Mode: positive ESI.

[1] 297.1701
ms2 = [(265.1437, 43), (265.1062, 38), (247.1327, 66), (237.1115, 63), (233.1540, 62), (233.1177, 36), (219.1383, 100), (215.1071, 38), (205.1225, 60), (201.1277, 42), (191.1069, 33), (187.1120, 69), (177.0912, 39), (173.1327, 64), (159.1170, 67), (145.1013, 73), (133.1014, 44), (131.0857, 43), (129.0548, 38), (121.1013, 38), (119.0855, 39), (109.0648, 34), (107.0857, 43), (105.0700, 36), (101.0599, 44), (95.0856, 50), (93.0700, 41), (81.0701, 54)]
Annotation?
C16H25O5+; most likely C16H24O5 as [M+H]+. No structure assigned. RT 8.0 min.

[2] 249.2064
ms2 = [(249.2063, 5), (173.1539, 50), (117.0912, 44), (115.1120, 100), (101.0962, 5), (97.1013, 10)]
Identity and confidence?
C13H29O4+; most likely C13H28O4 as [M+H]+. No structure assigned. Likely class: Organooxygen compounds. RT 8.0 min.

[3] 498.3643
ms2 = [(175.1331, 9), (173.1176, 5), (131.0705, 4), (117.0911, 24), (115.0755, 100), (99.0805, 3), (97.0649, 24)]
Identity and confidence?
C24H52NO9+; most likely C24H48O9 as [M+NH4]+. No structure assigned. RT 8.1 min.

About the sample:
Source given for the study: environmental samples
Instrument: Q Exactive
Study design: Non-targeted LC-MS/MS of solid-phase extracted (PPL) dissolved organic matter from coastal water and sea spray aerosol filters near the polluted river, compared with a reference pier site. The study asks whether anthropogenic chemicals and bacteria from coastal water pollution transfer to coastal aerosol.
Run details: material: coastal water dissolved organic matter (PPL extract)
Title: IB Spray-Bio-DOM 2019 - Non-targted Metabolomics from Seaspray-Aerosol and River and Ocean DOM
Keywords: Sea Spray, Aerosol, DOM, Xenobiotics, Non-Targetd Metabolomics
